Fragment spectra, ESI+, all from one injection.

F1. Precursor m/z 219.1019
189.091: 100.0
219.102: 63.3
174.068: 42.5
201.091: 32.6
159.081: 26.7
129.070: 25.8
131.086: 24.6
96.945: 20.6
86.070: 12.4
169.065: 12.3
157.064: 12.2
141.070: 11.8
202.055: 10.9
Composition C13H15O3+; not identified further. (p = 1.00).
Fragment ions: 129.070 C10H9+ (loss of C3H6O3); 131.086 C10H11+ (loss of C3H4O3); 141.070 C11H9+ (loss of C2H6O3); 157.064 C11H9O+ (loss of C2H6O2); 159.081 C11H11O+ (loss of C2H4O2); 169.065 C12H9O+ (loss of CH6O2); 174.068 C11H10O2+•; 189.091 C12H13O2+ (loss of CH2O); 201.091 C13H13O2+ (loss of H2O); 219.102 C13H15O3+ (precursor)

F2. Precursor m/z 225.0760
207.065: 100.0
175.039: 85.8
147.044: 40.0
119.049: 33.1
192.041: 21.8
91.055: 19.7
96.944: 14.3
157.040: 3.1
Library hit: Sinapic acid; C11H12O5; [M+H]+; COc1cc(C=CC(=O)O)cc(OC)c1O.
Fragment ions: 91.055 C7H7+ benzyl/tropylium; 119.049 C8H7O+ (loss of C3H6O4); 147.044 C9H7O2+ coumaroyl acylium; 175.039 C10H7O3+ (loss of CH6O2); 192.041 C10H8O4+•; 207.065 C11H11O4+ (loss of H2O)

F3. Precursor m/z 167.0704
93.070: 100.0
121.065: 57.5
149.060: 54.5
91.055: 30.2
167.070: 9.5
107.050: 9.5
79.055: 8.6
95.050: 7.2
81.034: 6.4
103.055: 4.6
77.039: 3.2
Composition C9H11O3+; not identified further. (p = 1.00).
Fragment ions: 79.055 C6H7+ (loss of C3H4O3); 81.034 C5H5O+ (loss of C4H6O2); 91.055 C7H7+ (loss of C2H4O3); 93.070 C7H9+ (loss of C2H2O3); 95.050 C6H7O+ (loss of C3H4O2); 103.055 C8H7+ (loss of CH2O2 + H2O); 107.050 C7H7O+ (loss of C2H4O2); 121.065 C8H9O+ (loss of CH2O2); 149.060 C9H9O2+ (loss of H2O); 167.070 C9H11O3+ (precursor)

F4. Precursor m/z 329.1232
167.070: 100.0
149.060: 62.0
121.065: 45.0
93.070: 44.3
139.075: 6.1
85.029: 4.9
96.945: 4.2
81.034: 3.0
C15H21O8+; most likely C15H20O8 as [M+H]+. No structure assigned. Class: Prenol lipids. (p = 0.72).
Fragment ions: 85.029 C4H5O2+; 93.070 C7H9+; 121.065 C8H9O+; 139.075 C8H11O2+ (loss of C7H10O6); 149.060 C9H9O2+ (loss of C6H12O6); 167.070 C9H11O3+ (loss of C6H10O5)

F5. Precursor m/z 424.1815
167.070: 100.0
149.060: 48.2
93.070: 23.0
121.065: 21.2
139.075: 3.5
C17H30NO11+; most likely C17H26O11 as [M+NH4]+. No structure assigned. Class: Prenol lipids. (p = 0.98).
Candidates for C17H26O11 [M+NH4]+, with the chance of each: 8-O-acetylharpagide, CC(=O)OC1(C)CC(O)C2(O)C=COC(OC3OC(CO)C(O)C(O)C3O)C12 9%; CC(=O)OC1(C)C(O)C(O)C2C=COC(OC3OC(CO)C(O)C(O)C3O)C21 4%; none of these 87%
Fragment ions: 93.070 C7H9+; 121.065 C8H9O+; 149.060 C9H9O2+; 167.070 C9H11O3+

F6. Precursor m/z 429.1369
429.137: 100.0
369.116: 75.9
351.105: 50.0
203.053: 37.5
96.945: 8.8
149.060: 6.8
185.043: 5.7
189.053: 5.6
[M+Na]+, C17H26O11, CC(=O)OC1(C)CC(O)C2(O)C=COC(OC3OC(CO)C(O)C(O)C3O)C12, 8-O-acetylharpagide [level 2] Stereochemistry is not determined.
Fragment ions: 149.060 C9H9O2+; 185.043 C6H10NaO5+; 189.053 C9H10NaO3+; 203.053 C6H12NaO6+; 351.105 C15H20NaO8+ (loss of C2H6O3); 369.116 C15H22NaO9+ (loss of C2H4O2); 429.137 C17H26NaO11+ (precursor)

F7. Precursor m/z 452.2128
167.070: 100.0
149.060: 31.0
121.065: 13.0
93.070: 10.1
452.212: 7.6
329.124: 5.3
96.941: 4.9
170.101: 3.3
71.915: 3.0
C19H34NO11+; most likely C19H30O11 as [M+NH4]+. No structure assigned. Class: Prenol lipids. (p = 0.98).
Candidates for C19H30O11 [M+NH4]+, with the chance of each: CCCC(=O)OC1(C)CC(O)C2(O)C=COC(OC3OC(CO)C(O)C(O)C3O)C12 (in silico) 15%; none of these 85%
Fragment ions: 93.070 C7H9+; 121.065 C8H9O+; 149.060 C9H9O2+; 167.070 C9H11O3+; 452.212 C19H34NO11+ (precursor)

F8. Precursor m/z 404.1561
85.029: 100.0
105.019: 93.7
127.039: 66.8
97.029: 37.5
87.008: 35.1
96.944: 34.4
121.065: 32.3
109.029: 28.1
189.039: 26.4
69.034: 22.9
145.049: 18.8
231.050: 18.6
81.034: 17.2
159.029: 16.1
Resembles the [M+NH4]+ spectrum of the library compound (Cc1cc(OC2OC(COC(=O)CC(=O)O)C(O)C(O)C2O)c(C(C)C)cc1O, m/z 432.1864); the precursor differs by -C2H4. That gives C17H22O10 ([M+NH4]+). The link is tentative.
Fragment ions: 69.034 C4H5O+; 81.034 C5H5O+; 85.029 C4H5O2+; 87.008 C3H3O3+; 97.029 C5H5O2+; 105.019 C3H5O4+; 109.029 C6H5O2+; 121.065 C8H9O+; 127.039 C6H7O3+; 145.049 C6H9O4+; 159.029 C6H7O5+; 189.039 C7H9O6+; 231.050 C9H11O7+ (loss of C8H15NO3)

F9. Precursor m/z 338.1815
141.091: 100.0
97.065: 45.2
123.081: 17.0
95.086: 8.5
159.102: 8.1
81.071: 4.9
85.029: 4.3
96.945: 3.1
C14H28NO8+; most likely C14H24O8 as [M+NH4]+. No structure assigned. (p = 0.96).
Fragment ions: 81.071 C6H9+; 85.029 C4H5O2+; 95.086 C7H11+; 97.065 C6H9O+; 123.081 C8H11O+; 141.091 C8H13O2+ (loss of C6H15NO6); 159.102 C8H15O3+ (loss of C6H13NO5)

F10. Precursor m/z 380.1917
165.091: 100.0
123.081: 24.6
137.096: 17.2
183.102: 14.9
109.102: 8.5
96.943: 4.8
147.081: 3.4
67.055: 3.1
C16H30NO9+; most likely C16H26O9 as [M+NH4]+. No structure assigned. (p = 0.98).
Candidates for C16H26O9 [M+NH4]+, with the chance of each: CC1=C(COC2OC(CO)C(O)C(O)C2O)C(C(CO)C(=O)O)CC1 15%; none of these 85%
Fragment ions: 109.102 C8H13+; 123.081 C8H11O+; 137.096 C9H13O+; 165.091 C10H13O2+; 183.102 C10H15O3+ (loss of C6H15NO6)

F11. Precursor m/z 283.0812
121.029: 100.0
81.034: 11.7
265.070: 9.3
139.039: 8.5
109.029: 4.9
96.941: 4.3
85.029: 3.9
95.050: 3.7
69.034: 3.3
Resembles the [M+H-H2O]+ spectrum of Glucopyranose, 1-O-[(2E)-3-(2-hydroxyphenyl)-1-oxo-2-propen-1-yl]- (O=C(C=Cc1ccccc1O)OC1OC(CO)C(O)C(O)C1O, m/z 309.0969); the precursor differs by -C2H2. Ion formula C13H15O7+. The formula is firmer than the structure.
Fragment ions: 69.034 C4H5O+; 81.034 C5H5O+; 85.029 C4H5O2+ (loss of C9H10O5); 109.029 C6H5O2+ (loss of C7H10O5); 121.029 C7H5O2+ (loss of C6H10O5); 139.039 C7H7O3+ (loss of C6H8O4); 265.070 C13H13O6+ (loss of H2O)

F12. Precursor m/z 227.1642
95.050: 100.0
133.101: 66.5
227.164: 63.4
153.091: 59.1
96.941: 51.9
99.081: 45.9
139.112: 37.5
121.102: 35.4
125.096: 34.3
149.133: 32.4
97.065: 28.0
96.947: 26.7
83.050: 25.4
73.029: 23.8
C13H23O3+; most likely C13H22O3 as [M+H]+. No structure assigned. (p = 0.96).
Fragment ions: 73.029 C3H5O2+ (loss of C10H18O); 83.050 C5H7O+ (loss of C8H16O2); 95.050 C6H7O+ (loss of C7H16O2); 97.065 C6H9O+ (loss of C7H14O2); 99.081 C6H11O+ (loss of C7H12O2); 121.102 C9H13+ (loss of C4H10O3); 125.096 C8H13O+ (loss of C5H10O2); 133.101 C10H13+ (loss of C3H10O3); 139.112 C9H15O+ (loss of C4H8O2); 149.133 C11H17+ (loss of C2H6O3); 153.091 C9H13O2+ (loss of C4H10O); 227.164 C13H23O3+ (precursor)

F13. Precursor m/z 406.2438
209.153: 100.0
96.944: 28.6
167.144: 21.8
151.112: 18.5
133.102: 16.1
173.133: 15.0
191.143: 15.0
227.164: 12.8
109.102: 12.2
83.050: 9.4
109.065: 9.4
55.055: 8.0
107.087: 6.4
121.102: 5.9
C19H36NO8+; most likely C19H32O8 as [M+NH4]+. No structure assigned. (p = 0.95).
Fragment ions: 55.055 C4H7+; 83.050 C5H7O+; 109.065 C7H9O+; 109.102 C8H13+; 121.102 C9H13+; 133.102 C10H13+; 151.112 C10H15O+; 167.144 C11H19O+; 173.133 C13H17+; 191.143 C13H19O+; 209.153 C13H21O2+ (loss of C6H15NO6); 227.164 C13H23O3+ (loss of C6H13NO5)

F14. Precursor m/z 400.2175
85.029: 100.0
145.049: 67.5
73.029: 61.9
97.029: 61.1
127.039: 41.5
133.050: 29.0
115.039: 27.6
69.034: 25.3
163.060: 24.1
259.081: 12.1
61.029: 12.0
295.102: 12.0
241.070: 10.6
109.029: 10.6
C16H34NO10+; most likely C16H30O10 as [M+NH4]+. No structure assigned. Class: Fatty Acyls. (p = 1.00).
Candidates for C16H30O10 [M+NH4]+, with the chance of each: CC(C)CCOC1OC(COC2OCC(O)C(O)C2O)C(O)C(O)C1O 10%; CCCCCOC1OC(COC2OCC(O)C(O)C2O)C(O)C(O)C1O (in silico) 8%; none of these 82%
Fragment ions: 61.029 C2H5O2+; 69.034 C4H5O+; 73.029 C3H5O2+; 85.029 C4H5O2+; 97.029 C5H5O2+; 109.029 C6H5O2+; 115.039 C5H7O3+; 127.039 C6H7O3+; 133.050 C5H9O4+; 145.049 C6H9O4+; 163.060 C6H11O5+

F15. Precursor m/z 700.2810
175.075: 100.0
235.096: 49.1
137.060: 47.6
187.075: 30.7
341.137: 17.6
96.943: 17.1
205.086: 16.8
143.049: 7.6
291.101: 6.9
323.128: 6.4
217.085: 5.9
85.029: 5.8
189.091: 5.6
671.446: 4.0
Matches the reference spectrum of Pinoresinol diglucoside. Formula C32H42O16, ion [M+NH4]+, structure COc1cc(C2OCC3C(c4ccc(OC5OC(CO)C(O)C(O)C5O)c(OC)c4)OCC23)ccc1OC1OC(CO)C(O)C(O)C1O. Regioisomers cannot be ruled out by MS2. Class: Lignans, neolignans and related compounds / Lignan glycosides.
Fragment ions: 85.029 C4H5O2+; 137.060 C8H9O2+; 143.049 C10H7O+; 175.075 C11H11O2+; 187.075 C12H11O2+; 189.091 C12H13O2+; 205.086 C12H13O3+; 217.085 C13H13O3+; 235.096 C13H15O4+; 291.101 C19H15O3+; 323.128 C20H19O4+

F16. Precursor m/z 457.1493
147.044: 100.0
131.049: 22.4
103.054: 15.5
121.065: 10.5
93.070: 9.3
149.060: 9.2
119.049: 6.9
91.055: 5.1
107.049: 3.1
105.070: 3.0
Composition C24H25O9+; not identified further. (p = 0.97).
Fragment ions: 91.055 C7H7+; 93.070 C7H9+; 103.054 C8H7+; 119.049 C8H7O+; 121.065 C8H9O+; 131.049 C9H7O+; 147.044 C9H7O2+; 149.060 C9H9O2+

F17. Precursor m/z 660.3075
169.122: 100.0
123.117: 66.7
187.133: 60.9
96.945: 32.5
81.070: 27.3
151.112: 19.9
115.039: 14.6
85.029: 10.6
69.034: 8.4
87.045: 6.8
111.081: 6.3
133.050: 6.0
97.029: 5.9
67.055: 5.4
C27H50NO17+; most likely C27H46O17 as [M+NH4]+. No structure assigned. (p = 0.96).
Fragment ions: 67.055 C5H7+; 69.034 C4H5O+; 81.070 C6H9+; 85.029 C4H5O2+; 87.045 C4H7O2+; 97.029 C5H5O2+; 111.081 C7H11O+; 115.039 C5H7O3+; 123.117 C9H15+; 133.050 C5H9O4+; 151.112 C10H15O+; 169.122 C10H17O2+; 187.133 C10H19O3+

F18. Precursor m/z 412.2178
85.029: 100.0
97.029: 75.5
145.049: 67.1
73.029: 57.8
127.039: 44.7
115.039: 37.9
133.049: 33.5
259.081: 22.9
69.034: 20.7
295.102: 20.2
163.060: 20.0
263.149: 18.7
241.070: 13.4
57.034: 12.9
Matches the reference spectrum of 3-Hexenylvicianoside. Formula C17H30O10, ion [M+NH4]+, structure C1(O)C(O)COC(OCC2OC(OCCC=CCC)C(O)C(O)C2O)C1O. Isomers are not excluded.
Fragment ions: 57.034 C3H5O+; 69.034 C4H5O+; 73.029 C3H5O2+; 85.029 C4H5O2+; 97.029 C5H5O2+; 115.039 C5H7O3+; 127.039 C6H7O3+; 133.049 C5H9O4+; 145.049 C6H9O4+; 163.060 C6H11O5+; 263.149 C12H23O6+ (loss of C5H11NO4); 295.102 C11H19O9+ (loss of C6H15NO)

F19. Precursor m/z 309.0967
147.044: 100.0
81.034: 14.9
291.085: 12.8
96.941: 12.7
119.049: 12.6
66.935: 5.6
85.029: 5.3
Composition C15H17O7+; not identified further. Class: Cinnamic acids and derivatives. (p = 1.00).
Fragment ions: 81.034 C5H5O+; 85.029 C4H5O2+; 119.049 C8H7O+ (loss of C7H10O6); 147.044 C9H7O2+ (loss of C6H10O5)

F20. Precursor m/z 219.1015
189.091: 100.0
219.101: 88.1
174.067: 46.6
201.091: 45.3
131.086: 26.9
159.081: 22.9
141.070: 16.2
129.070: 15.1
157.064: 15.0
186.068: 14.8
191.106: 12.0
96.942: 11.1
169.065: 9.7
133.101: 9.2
Composition C13H15O3+; not identified further. (p = 1.00).
Fragment ions: 129.070 C10H9+ (loss of C3H6O3); 131.086 C10H11+ (loss of C3H4O3); 133.101 C10H13+ (loss of C3H2O3); 141.070 C11H9+ (loss of C2H6O3); 157.064 C11H9O+ (loss of C2H6O2); 159.081 C11H11O+ (loss of C2H4O2); 169.065 C12H9O+ (loss of CH6O2); 174.067 C11H10O2+•; 186.068 C12H10O2+•; 189.091 C12H13O2+ (loss of CH2O); 201.091 C13H13O2+ (loss of H2O); 219.101 C13H15O3+ (precursor)

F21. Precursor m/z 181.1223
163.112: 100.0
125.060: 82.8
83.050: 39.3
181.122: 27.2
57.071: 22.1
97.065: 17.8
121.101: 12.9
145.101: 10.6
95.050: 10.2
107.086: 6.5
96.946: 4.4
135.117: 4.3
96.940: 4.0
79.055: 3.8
Composition C11H17O2+; not identified further. (p = 1.00).
Fragment ions: 57.071 C4H9+ (loss of C7H8O2); 83.050 C5H7O+ (loss of C6H10O); 95.050 C6H7O+ (loss of C5H10O); 97.065 C6H9O+ (loss of C5H8O); 107.086 C8H11+ (loss of C3H6O2); 121.101 C9H13+ (loss of C2H4O2); 125.060 C7H9O2+ (loss of C4H8); 135.117 C10H15+ (loss of CH2O2); 145.101 C11H13+ (loss of 2 H2O); 163.112 C11H15O+ (loss of H2O); 181.122 C11H17O2+ (precursor)

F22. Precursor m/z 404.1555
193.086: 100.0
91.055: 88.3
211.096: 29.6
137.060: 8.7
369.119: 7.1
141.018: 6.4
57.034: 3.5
C17H26NO10+; most likely C17H22O10 as [M+NH4]+. No structure assigned. Class: Organooxygen compounds. (p = 1.00).
Candidates for C17H22O10 [M+NH4]+, with the chance of each: O=C(Cc1ccccc1)OCC(CO)OC1OC(C(=O)O)C(O)C(O)C1O (in silico) 7%; O=C(Cc1ccccc1)OCC(O)COC1OC(C(=O)O)C(O)C(O)C1O (in silico) 4%; none of these 89%
Fragment ions: 91.055 C7H7+; 137.060 C8H9O2+; 141.018 C6H5O4+; 193.086 C11H13O3+; 211.096 C11H15O4+ (loss of C6H11NO6); 369.119 C17H21O9+ (loss of H2O + NH3)

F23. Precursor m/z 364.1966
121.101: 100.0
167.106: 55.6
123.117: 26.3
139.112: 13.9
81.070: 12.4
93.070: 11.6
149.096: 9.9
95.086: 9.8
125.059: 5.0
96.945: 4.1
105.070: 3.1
C16H30NO8+; most likely C16H26O8 as [M+NH4]+. No structure assigned. (p = 0.99).
Fragment ions: 81.070 C6H9+; 93.070 C7H9+; 95.086 C7H11+; 121.101 C9H13+; 123.117 C9H15+; 125.059 C7H9O2+; 139.112 C9H15O+; 149.096 C10H13O+; 167.106 C10H15O2+ (loss of C6H15NO6)

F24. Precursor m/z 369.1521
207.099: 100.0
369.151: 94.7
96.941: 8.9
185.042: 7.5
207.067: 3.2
C16H26NaO8+; most likely C16H26O8 as [M+Na]+. No structure assigned. (p = 0.99).
Fragment ions: 185.042 C6H10NaO5+ (loss of C10H16O3); 207.099 C10H16NaO3+ (loss of C6H10O5); 369.151 C16H26NaO8+ (precursor)

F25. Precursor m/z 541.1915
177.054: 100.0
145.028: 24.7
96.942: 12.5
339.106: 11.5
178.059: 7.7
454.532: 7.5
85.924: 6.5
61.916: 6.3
Composition C25H33O13+; not identified further. (p = 0.97).
Candidates for C25H32O13 [M+H]+, with the chance of each: COc1cc(C=CC(=O)OC2CC(O)(CO)C3C(OC4OC(CO)C(O)C(O)C4O)OC=CC23)ccc1O 9%; COc1cc(C=CC(=O)OC2C3CCOC(OC4OC(CO)C(O)C(O)C4O)C3C3(CO)OC23)ccc1O 3%; none of these 88%
Fragment ions: 145.028 C9H5O2+; 177.054 C10H9O3+

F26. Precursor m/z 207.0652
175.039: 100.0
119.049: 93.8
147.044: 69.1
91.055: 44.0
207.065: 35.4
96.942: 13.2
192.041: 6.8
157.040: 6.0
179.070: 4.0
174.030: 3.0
Putatively Sinapic acid (C11H12O5, [M+H-H2O]+): COc1cc(C=CC(=O)O)cc(OC)c1O. Class: Phenylpropanoids and polyketides / Cinnamic acids and derivatives.
Fragment ions: 91.055 C7H7+ benzyl/tropylium; 119.049 C8H7O+ (loss of C3H4O3); 147.044 C9H7O2+ coumaroyl acylium; 175.039 C10H7O3+ (loss of CH4O); 179.070 C10H11O3+ (loss of CO); 207.065 C11H11O4+ (precursor)

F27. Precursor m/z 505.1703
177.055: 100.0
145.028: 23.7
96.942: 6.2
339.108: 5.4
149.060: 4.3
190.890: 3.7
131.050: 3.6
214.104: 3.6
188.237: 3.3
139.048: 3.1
Composition C25H29O11+; not identified further. (p = 0.98).
Fragment ions: 145.028 C9H5O2+; 149.060 C9H9O2+; 177.055 C10H9O3+; 339.108 C16H19O8+ (loss of C9H10O3)

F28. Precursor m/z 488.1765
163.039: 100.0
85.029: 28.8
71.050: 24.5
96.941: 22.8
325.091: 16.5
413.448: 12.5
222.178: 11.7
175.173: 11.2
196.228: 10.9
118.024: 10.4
C21H30NO12+; most likely C21H26O12 as [M+NH4]+. No structure assigned. (p = 0.92).
Candidates for C21H26O12 [M+NH4]+, with the chance of each: CC1OC(OCC2OC(Oc3ccc4ccc(=O)oc4c3)C(O)C(O)C2O)C(O)C(O)C1O 13%; CC1OC(OC2C(Oc3ccc4ccc(=O)oc4c3)OC(CO)C(O)C2O)C(O)C(O)C1O 10%; none of these 77%
Fragment ions: 71.050 C4H7O+; 85.029 C4H5O2+; 163.039 C9H7O3+; 325.091 C15H17O8+ (loss of C6H13NO4)

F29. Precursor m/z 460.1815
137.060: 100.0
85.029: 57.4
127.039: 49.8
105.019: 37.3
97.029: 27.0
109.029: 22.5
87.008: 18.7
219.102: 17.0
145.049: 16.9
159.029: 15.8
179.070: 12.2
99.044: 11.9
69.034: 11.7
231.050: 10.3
C20H30NO11+; most likely C20H26O11 as [M+NH4]+. No structure assigned. (p = 0.99).
Fragment ions: 69.034 C4H5O+; 85.029 C4H5O2+; 87.008 C3H3O3+; 97.029 C5H5O2+; 99.044 C5H7O2+; 105.019 C3H5O4+; 109.029 C6H5O2+; 127.039 C6H7O3+; 137.060 C8H9O2+; 145.049 C6H9O4+; 159.029 C6H7O5+; 179.070 C10H11O3+; 219.102 C13H15O3+; 231.050 C9H11O7+

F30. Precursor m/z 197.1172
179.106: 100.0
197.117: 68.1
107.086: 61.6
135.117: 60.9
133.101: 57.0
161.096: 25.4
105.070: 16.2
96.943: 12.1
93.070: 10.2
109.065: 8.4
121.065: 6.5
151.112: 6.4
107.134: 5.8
[M+H]+ of Loliolide (C11H16O3); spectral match. CC1(C)CC(O)CC2(C)OC(=O)C=C12.
Fragment ions: 93.070 C7H9+ (loss of C4H8O3); 105.070 C8H9+ (loss of C3H8O3); 107.086 C8H11+ (loss of C3H6O3); 109.065 C7H9O+ (loss of C4H8O2); 121.065 C8H9O+ (loss of C3H8O2); 133.101 C10H13+ (loss of CH2O2 + H2O); 135.117 C10H15+ (loss of CH2O3); 151.112 C10H15O+ (loss of CH2O2); 161.096 C11H13O+ (loss of 2 H2O); 179.106 C11H15O2+ (loss of H2O); 197.117 C11H17O3+ (precursor)

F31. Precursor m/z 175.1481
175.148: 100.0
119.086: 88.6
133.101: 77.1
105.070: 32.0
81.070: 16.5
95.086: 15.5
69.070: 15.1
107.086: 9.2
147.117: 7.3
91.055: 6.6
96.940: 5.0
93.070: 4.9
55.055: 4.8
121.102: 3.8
Composition C13H19+; not identified further. (p = 1.00).
Candidates for C13H20O [M+H-H2O]+, with the chance of each: 2,5,5-trimethyl-1,3,6,7-tetrahydronaphthalen-2-ol, CC1(O)CC=C2C(=CCCC2(C)C)C1 12%; CC1=CC2=CC(O)CC(C)(C)C2CC1 (in silico) 3%; none of these 85%
Fragment ions: 55.055 C4H7+ (loss of C9H12); 69.070 C5H9+ (loss of C8H10); 81.070 C6H9+ (loss of C7H10); 91.055 C7H7+ (loss of C6H12); 93.070 C7H9+ (loss of C6H10); 95.086 C7H11+ (loss of C6H8); 105.070 C8H9+ (loss of C5H10); 107.086 C8H11+ (loss of C5H8); 119.086 C9H11+ (loss of C4H8); 121.102 C9H13+ (loss of C4H6); 133.101 C10H13+ (loss of C3H6); 147.117 C11H15+ (loss of C2H4); 175.148 C13H19+ (precursor)

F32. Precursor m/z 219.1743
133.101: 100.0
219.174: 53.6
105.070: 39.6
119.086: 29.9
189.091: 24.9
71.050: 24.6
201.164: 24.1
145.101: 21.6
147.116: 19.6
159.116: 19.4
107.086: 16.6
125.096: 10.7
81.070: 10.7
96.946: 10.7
Composition C15H23O+; not identified further. (p = 1.00).
Fragment ions: 71.050 C4H7O+ (loss of C11H16); 81.070 C6H9+ (loss of C9H14O); 105.070 C8H9+ (loss of C7H14O); 107.086 C8H11+ (loss of C7H12O); 119.086 C9H11+ (loss of C6H12O); 125.096 C8H13O+ (loss of C7H10); 133.101 C10H13+ (loss of C5H10O); 145.101 C11H13+ (loss of C4H10O); 147.116 C11H15+ (loss of C4H8O); 159.116 C12H15+ (loss of C3H8O); 201.164 C15H21+ (loss of H2O); 219.174 C15H23O+ (precursor)

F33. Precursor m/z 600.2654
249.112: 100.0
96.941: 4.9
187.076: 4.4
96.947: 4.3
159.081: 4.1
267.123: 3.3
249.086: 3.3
C28H42NO13+; most likely C28H38O13 as [M+NH4]+. No structure assigned. Class: Lignan glycosides. (p = 0.95).
Candidates for C28H38O13 [M+NH4]+, with the chance of each: Lyoniresinol 9'-glucoside, COc1cc(C2c3c(cc(OC)c(O)c3OC)CC(CO)C2COC2OC(CO)C(O)C(O)C2O)cc(OC)c1O 26%; Lyoniresinol 9-glucoside, COc1cc(C2c3c(cc(OC)c(O)c3OC)CC(COC3OC(CO)C(O)C(O)C3O)C2CO)cc(OC)c1O 7%; none of these 67%
Fragment ions: 159.081 C11H11O+; 187.076 C12H11O2+; 249.112 C14H17O4+
